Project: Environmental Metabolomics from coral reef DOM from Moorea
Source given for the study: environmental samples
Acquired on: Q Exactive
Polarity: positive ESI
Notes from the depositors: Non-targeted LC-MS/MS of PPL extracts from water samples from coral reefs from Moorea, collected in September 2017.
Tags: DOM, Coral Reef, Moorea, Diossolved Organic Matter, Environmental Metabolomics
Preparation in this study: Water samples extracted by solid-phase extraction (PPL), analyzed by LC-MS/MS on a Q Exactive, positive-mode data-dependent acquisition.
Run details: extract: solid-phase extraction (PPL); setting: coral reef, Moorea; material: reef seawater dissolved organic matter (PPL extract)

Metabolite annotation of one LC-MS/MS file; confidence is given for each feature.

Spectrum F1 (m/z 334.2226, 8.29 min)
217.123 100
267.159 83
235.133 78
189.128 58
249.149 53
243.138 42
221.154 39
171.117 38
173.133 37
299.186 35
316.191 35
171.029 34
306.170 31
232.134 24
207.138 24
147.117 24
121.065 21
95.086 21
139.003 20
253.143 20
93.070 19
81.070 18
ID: Ion formula C16H32NO6+; adduct and structure open.
Peak formulas, by exact mass: 81.070 C6H9+ | 93.070 C7H9+ | 95.086 C7H11+ | 121.065 C8H9O+ | 147.117 C11H15+ (C5H17NO6 lost) | 171.029 C7H7O5+ (C9H25NO lost) | 171.117 C13H15+ (C3H17NO6 lost) | 173.133 C13H17+ (C3H15NO6 lost) | 189.128 C13H17O+ (C3H15NO5 lost) | 207.138 C13H19O2+ (C3H13NO4 lost) | 217.123 C14H17O2+ (C2H15NO4 lost) | 221.154 C14H21O2+ (C2H11NO4 lost) | 232.134 C14H18NO2+ (C2H14O4 lost) | 235.133 C14H19O3+ (C2H13NO3 lost) | 249.149 C15H21O3+ (CH11NO3 lost) | 253.143 C14H21O4+ (C2H11NO2 lost) | 267.159 C15H23O4+ (CH9NO2 lost) | 299.186 C16H27O5+ (H2O + NH3 lost)

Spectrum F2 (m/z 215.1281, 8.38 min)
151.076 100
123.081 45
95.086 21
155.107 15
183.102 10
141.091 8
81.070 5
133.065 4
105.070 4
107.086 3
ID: C11H19O4+; most likely C11H18O4 as [M+H]+. No structure assigned. Likely class: Fatty Acyls.
Chance of each structure for C11H18O4 [M+H]+: COC(=O)CCC=CCCCC(=O)OC (in silico) 0.11 | dimethyl 2-(4-methylpent-4-enyl)propanedioate, C=C(C)CCCC(C(=O)OC)C(=O)OC 0.09 | dimethyl (Z)-3-methyloct-2-enedioate, COC(=O)C=C(C)CCCCC(=O)OC 0.04 | not listed 0.76
Peak formulas, by exact mass: 81.070 C6H9+ (C5H10O4 lost) | 95.086 C7H11+ (C4H8O4 lost) | 105.070 C8H9+ (C3H10O4 lost) | 123.081 C8H11O+ (C3H8O3 lost) | 133.065 C9H9O+ (C2H10O3 lost) | 141.091 C8H13O2+ (C3H6O2 lost) | 151.076 C9H11O2+ (C2H8O2 lost) | 155.107 C9H15O2+ (C2H4O2 lost) | 183.102 C10H15O3+ (CH4O lost)

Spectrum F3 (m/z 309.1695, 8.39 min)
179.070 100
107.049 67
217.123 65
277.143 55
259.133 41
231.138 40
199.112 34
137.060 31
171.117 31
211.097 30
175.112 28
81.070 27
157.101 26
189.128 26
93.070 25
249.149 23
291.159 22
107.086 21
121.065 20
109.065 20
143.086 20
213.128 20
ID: Ion formula C17H25O5+; adduct and structure open.
Peak formulas, by exact mass: 81.070 C6H9+ | 93.070 C7H9+ | 107.049 C7H7O+ | 107.086 C8H11+ | 109.065 C7H9O+ | 121.065 C8H9O+ (C9H16O4 lost) | 137.060 C8H9O2+ (C9H16O3 lost) | 143.086 C11H11+ (C6H14O5 lost) | 157.101 C12H13+ (C5H12O5 lost) | 171.117 C13H15+ (C4H10O5 lost) | 175.112 C12H15O+ (C5H10O4 lost) | 179.070 C10H11O3+ (C7H14O2 lost) | 189.128 C13H17O+ (C4H8O4 lost) | 199.112 C14H15O+ (C3H10O4 lost) | 211.097 C11H15O4+ (C6H10O lost) | 213.128 C15H17O+ (C2H8O4 lost) | 217.123 C14H17O2+ (C3H8O3 lost) | 231.138 C15H19O2+ (C2H6O3 lost) | 249.149 C15H21O3+ (C2H4O2 lost) | 259.133 C16H19O3+ (CH6O2 lost) | 277.143 C16H21O4+ (CH4O lost) | 291.159 C17H23O4+ (H2O lost)

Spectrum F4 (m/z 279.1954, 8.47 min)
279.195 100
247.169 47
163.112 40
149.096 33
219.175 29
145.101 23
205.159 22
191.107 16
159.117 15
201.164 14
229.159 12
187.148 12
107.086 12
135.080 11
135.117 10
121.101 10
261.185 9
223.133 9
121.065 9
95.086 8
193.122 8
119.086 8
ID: Ion formula C17H27O3+; adduct and structure open.
Peak formulas, by exact mass: 95.086 C7H11+ (C10H16O3 lost) | 107.086 C8H11+ (C9H16O3 lost) | 119.086 C9H11+ (C8H16O3 lost) | 121.065 C8H9O+ (C9H18O2 lost) | 121.101 C9H13+ (C8H14O3 lost) | 135.080 C9H11O+ (C8H16O2 lost) | 135.117 C10H15+ (C7H12O3 lost) | 145.101 C11H13+ (C6H14O3 lost) | 149.096 C10H13O+ (C7H14O2 lost) | 159.117 C12H15+ (C5H12O3 lost) | 163.112 C11H15O+ (C6H12O2 lost) | 187.148 C14H19+ (C3H8O3 lost) | 191.107 C12H15O2+ (C5H12O lost) | 193.122 C12H17O2+ (C5H10O lost) | 201.164 C15H21+ (C2H6O3 lost) | 205.159 C14H21O+ (C3H6O2 lost) | 219.175 C15H23O+ (C2H4O2 lost) | 223.133 C13H19O3+ (C4H8 lost) | 229.159 C16H21O+ (CH6O2 lost) | 247.169 C16H23O2+ (CH4O lost) | 261.185 C17H25O2+ (H2O lost) | 279.195 precursor

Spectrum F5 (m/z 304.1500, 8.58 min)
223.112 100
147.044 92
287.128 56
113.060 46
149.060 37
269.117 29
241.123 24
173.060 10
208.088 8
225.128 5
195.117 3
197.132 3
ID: Unassigned.

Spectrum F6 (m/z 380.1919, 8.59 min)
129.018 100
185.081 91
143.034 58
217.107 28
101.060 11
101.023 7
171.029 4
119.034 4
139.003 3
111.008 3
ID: C16H30NO9+; most likely C16H26O9 as [M+NH4]+. No structure assigned.
Peak formulas, by exact mass: 101.023 C4H5O3+ | 101.060 C5H9O2+ | 129.018 C5H5O4+ | 143.034 C6H7O4+ | 185.081 C9H13O4+ (C7H17NO5 lost) | 217.107 C10H17O5+ (C6H13NO4 lost)

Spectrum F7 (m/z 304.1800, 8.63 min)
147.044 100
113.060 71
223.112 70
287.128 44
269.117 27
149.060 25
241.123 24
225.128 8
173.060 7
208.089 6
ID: No annotation.

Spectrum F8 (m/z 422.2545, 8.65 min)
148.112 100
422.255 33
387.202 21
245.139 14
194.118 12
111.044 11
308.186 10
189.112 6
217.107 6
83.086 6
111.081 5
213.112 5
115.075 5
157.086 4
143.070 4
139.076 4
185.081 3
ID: Best formula C23H35NO6 as [M+H]+; not identified further.
Peak formulas, by exact mass: 83.086 C6H11+ | 111.044 C6H7O2+ | 111.081 C7H11O+ | 115.075 C6H11O2+ | 143.070 C7H11O3+ | 148.112 C10H14N+ | 157.086 C8H13O3+ | 189.112 C9H17O4+ | 194.118 C11H16NO2+ | 213.112 C11H17O4+ | 217.107 C10H17O5+ | 245.139 C12H21O5+ (C11H15NO lost) | 308.186 C17H26NO4+ (C6H10O2 lost) | 422.255 precursor

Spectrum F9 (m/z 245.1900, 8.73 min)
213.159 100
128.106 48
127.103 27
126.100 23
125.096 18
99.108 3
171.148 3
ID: Not annotated.

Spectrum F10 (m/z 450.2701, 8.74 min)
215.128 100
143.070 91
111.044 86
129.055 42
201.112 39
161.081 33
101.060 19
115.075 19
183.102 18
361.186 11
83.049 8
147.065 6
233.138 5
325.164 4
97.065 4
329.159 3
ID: C21H40NO9+; most likely C21H36O9 as [M+NH4]+. No structure assigned.
Peak formulas, by exact mass: 83.049 C5H7O+ | 101.060 C5H9O2+ | 111.044 C6H7O2+ | 115.075 C6H11O2+ | 129.055 C6H9O3+ | 143.070 C7H11O3+ | 147.065 C6H11O4+ | 161.081 C7H13O4+ | 183.102 C10H15O3+ | 201.112 C10H17O4+ | 215.128 C11H19O4+ | 233.138 C11H21O5+ | 361.186 C17H29O8+ (C4H11NO lost)

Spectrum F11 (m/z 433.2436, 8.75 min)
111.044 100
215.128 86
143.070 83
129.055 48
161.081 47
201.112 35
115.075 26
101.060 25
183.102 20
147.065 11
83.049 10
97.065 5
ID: C21H37O9+; most likely C21H36O9 as [M+H]+. No structure assigned.
Peak formulas, by exact mass: 83.049 C5H7O+ | 97.065 C6H9O+ | 101.060 C5H9O2+ | 111.044 C6H7O2+ | 115.075 C6H11O2+ | 129.055 C6H9O3+ | 143.070 C7H11O3+ | 147.065 C6H11O4+ | 161.081 C7H13O4+ | 183.102 C10H15O3+ | 201.112 C10H17O4+ | 215.128 C11H19O4+

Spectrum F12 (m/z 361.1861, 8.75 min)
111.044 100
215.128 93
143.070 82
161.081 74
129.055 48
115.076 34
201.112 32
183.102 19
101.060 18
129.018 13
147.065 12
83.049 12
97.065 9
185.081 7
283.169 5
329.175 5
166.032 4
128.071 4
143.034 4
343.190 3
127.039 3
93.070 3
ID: C17H29O8+; most likely C17H28O8 as [M+H]+. No structure assigned.
Peak formulas, by exact mass: 83.049 C5H7O+ | 97.065 C6H9O+ | 101.060 C5H9O2+ | 111.044 C6H7O2+ | 115.076 C6H11O2+ | 129.018 C5H5O4+ | 129.055 C6H9O3+ | 143.070 C7H11O3+ | 147.065 C6H11O4+ | 161.081 C7H13O4+ | 183.102 C10H15O3+ (C7H14O5 lost) | 185.081 C9H13O4+ (C8H16O4 lost) | 201.112 C10H17O4+ (C7H12O4 lost) | 215.128 C11H19O4+ (C6H10O4 lost)
